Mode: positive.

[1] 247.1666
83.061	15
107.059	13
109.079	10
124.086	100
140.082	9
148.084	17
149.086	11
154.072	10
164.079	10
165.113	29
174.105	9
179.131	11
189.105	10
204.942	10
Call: Peaks explained: 165.113 C8H13N4+, 124.086 C6H10N3+, 83.061 C4H7N2+. The ion is C12H19N6+. (p = 0.96). Eluted at 747 s.

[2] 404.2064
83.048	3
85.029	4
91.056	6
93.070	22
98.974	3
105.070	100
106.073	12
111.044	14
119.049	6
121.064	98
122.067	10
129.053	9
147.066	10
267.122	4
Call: Ion C22H30NO6+, likely [M+NH4]+ of C22H26O6; structure open. (p = 0.93). Eluted at 444 s.
Chance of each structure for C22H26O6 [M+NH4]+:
Cc1ccc(C2OC3COC(c4ccc(C)cc4)OC3C(C(O)CO)O2)cc1 0.47
Cc1ccc(C2OCC(C(O)C(O)C3COC(c4ccc(C)cc4)O3)O2)cc1 0.09
Cc1ccccc1C1OC2COC(c3ccccc3C)OC2C(C(O)CO)O1 0.04
Cc1ccc(C2OCC(C3OC(c4ccc(C)cc4)OC3C(O)CO)O2)cc1 0.03
none of these 0.37

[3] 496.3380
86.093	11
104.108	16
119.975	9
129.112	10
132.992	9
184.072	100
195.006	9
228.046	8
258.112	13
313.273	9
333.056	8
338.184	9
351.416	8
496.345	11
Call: Lipid: LPC 16:0 (C24H50NO7P, [M+H]+). Eluted at 525 s.

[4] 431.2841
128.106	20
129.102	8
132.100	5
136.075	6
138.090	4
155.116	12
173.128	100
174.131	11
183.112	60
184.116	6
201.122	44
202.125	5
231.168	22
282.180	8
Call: Ion C20H39N4O6+, likely [M+H]+ of C20H38N4O6; structure open. (p = 0.98). Eluted at 283 s.

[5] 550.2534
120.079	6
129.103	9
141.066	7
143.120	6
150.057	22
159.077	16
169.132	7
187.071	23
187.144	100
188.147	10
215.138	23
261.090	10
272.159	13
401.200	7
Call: Ion C22H40N5O9S+, likely [M+H]+ of C22H39N5O9S; structure open. (p = 0.99). Eluted at 270 s.

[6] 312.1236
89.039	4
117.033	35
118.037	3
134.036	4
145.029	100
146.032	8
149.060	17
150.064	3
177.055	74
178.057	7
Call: The ion is C18H18NO4+. (p = 1.00). Eluted at 308 s.

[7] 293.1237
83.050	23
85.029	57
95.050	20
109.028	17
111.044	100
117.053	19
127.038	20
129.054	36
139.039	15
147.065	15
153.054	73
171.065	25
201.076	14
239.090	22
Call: Main product ions: 153.054 C8H9O3+, 111.044 C6H7O2+. The ion is C12H21O8+. (p = 1.00). Eluted at 350 s.

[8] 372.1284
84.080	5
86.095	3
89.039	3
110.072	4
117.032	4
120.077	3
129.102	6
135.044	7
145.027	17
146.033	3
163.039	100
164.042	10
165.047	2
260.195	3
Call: Fragment formulas: 163.039 C9H7O3+, 145.027 C9H5O2+. Ion C16H22NO9+, likely [M+NH4]+ of C16H18O9; structure open. Likely class: Cinnamic acids and derivatives. (p = 0.95). Eluted at 257 s.
Chance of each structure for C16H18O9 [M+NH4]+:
Chlorogenic Acid, O=C(C=Cc1ccc(O)c(O)c1)OC1CC(O)(C(=O)O)CC(O)C1O 0.10
none of these 0.90

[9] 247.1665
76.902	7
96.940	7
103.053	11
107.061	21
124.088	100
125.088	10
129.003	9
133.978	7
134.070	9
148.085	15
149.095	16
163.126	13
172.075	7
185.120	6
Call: The ion is C12H19N6+. (p = 0.96). Eluted at 715 s.

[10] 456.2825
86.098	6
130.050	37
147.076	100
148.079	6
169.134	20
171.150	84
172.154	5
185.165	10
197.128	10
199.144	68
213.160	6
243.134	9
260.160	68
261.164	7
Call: Peaks explained: 199.144 C10H19N2O2+, 171.150 C9H19N2O+, 147.076 C5H11N2O3+. Ion C21H38N5O6+, likely [M+H]+ of C21H37N5O6; structure open. (p = 0.99). Eluted at 247 s.
Chance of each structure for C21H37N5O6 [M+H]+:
CC(C)CC(NC(=O)C(NC(=O)C1CCCN1)C(C)C)C(=O)NC(CCC(N)=O)C(=O)O (in silico) 0.06
CCC(C)C(NC(=O)C(NC(=O)C1CCCN1)C(C)C)C(=O)NC(CCC(N)=O)C(=O)O (in silico) 0.04
none of these 0.90

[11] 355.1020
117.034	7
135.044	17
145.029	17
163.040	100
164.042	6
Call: Assigned ions: 163.040 C9H7O3+, 145.029 C9H5O2+. Putatively Chlorogenic Acid (C16H18O9, [M+H]+): O=C(C=Cc1ccc(O)c(O)c1)OC1CC(O)(C(=O)O)CC(O)C1O Could also be Cryptochlorogenic acid (O=C(C=Cc1ccc(O)c(O)c1)OC1C(O)CC(O)(C(=O)O)CC1O). Eluted at 255 s.

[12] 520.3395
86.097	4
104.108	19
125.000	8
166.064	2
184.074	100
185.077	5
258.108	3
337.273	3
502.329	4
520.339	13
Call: Fragments are those of a lysophosphatidylcholine. Mass fits LPC 18:2, C26H50NO7P, as [M+H]+. Eluted at 509 s.

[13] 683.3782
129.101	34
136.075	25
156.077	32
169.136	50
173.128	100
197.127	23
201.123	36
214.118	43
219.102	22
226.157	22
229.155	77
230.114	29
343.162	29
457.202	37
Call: Not annotated. Eluted at 268 s.

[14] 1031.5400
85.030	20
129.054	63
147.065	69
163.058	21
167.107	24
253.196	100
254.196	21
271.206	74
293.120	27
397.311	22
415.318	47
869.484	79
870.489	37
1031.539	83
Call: Peaks explained: 869.484 C45H73O16+, 253.196 C19H25+. The ion is C51H83O21+. Likely class: Steroids and steroid derivatives. (p = 1.00). Eluted at 354 s.

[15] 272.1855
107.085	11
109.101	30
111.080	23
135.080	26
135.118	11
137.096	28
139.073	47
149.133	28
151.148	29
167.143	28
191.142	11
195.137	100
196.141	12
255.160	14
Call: Fragment formulas: 195.137 C12H19O2+, 109.101 C8H13+. Ion C14H26NO4+, likely [M+NH4]+ of C14H22O4; structure open. (p = 0.95). Eluted at 425 s.

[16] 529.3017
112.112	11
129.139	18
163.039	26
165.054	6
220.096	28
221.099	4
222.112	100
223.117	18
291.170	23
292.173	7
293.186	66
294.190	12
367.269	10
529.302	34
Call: Ion C28H41N4O6+, likely [M+H]+ of C28H40N4O6; structure open. Likely class: Phenols. (p = 0.98). Eluted at 245 s.

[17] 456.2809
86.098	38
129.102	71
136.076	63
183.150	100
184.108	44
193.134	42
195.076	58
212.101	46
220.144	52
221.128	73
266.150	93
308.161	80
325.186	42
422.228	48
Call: Ion C21H38N5O6+, likely [M+H]+ of C21H37N5O6; structure open. (p = 0.96). Eluted at 292 s.
Chance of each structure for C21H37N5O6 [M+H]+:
CC(C)CC(NC(=O)C(CC(C)C)NC(=O)C1CCCN1C(=O)C(N)CC(N)=O)C(=O)O (in silico) 0.06
CCC(C)C(NC(=O)C(CC(C)C)NC(=O)C1CCCN1C(=O)C(N)CC(N)=O)C(=O)O (in silico) 0.04
CCC(C)C(NC(=O)C1CCCN1C(=O)C(N)CC(N)=O)C(=O)NC(CC(C)C)C(=O)O (in silico) 0.03
none of these 0.87

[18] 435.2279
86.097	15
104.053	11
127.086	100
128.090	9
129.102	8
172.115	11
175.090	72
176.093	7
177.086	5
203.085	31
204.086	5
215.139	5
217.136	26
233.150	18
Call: Ion C18H35N4O6S+, likely [M+H]+ of C18H34N4O6S; structure open. Likely class: Polypeptides. (p = 0.95). Eluted at 250 s.
Chance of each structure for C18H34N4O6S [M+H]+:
CSCCC(NC(=O)C(C)N)C(=O)NC(CC(C)C)C(=O)NC(C(=O)O)C(C)O (in silico) 0.09
CCC(C)C(NC(=O)C(CCSC)NC(=O)C(C)N)C(=O)NC(C(=O)O)C(C)O (in silico) 0.04
none of these 0.87

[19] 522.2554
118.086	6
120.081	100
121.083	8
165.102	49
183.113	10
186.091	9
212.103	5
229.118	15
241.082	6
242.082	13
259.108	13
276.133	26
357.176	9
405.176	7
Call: Fragments: 276.133 C14H18N3O3+, 165.102 C9H13N2O+. Ion C24H36N5O8+, likely [M+H]+ of C24H35N5O8; structure open. (p = 1.00). Eluted at 262 s.
Chance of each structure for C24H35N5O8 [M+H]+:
CC(C)C(NC(=O)C(CCC(=O)O)NC(=O)C(CCC(N)=O)NC(=O)C(N)Cc1ccccc1)C(=O)O (in silico) 0.21
none of these 0.79

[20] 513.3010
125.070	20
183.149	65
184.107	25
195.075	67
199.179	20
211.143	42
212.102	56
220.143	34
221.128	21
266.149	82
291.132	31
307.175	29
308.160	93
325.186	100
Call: Peaks explained: 325.186 C15H25N4O4+, 308.160 C15H22N3O4+, 266.149 C13H20N3O3+, 212.102 C9H14N3O3+, 195.075 C9H11N2O3+, 183.149 C10H19N2O+. Ion C23H41N6O7+, likely [M+H]+ of C23H40N6O7; structure open. (p = 0.98). Eluted at 281 s.

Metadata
Species: Solanum tuberosum
Mass spectrometer: maXis Impact
Study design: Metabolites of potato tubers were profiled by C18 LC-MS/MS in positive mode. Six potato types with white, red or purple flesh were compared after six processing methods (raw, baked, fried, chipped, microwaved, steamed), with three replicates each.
Sample metadata: flesh color: White; method: C18 reversed-phase, positive polarity, maXis Impact; treatment: Baked; strain: Russet Burbank; material: potato tuber
Data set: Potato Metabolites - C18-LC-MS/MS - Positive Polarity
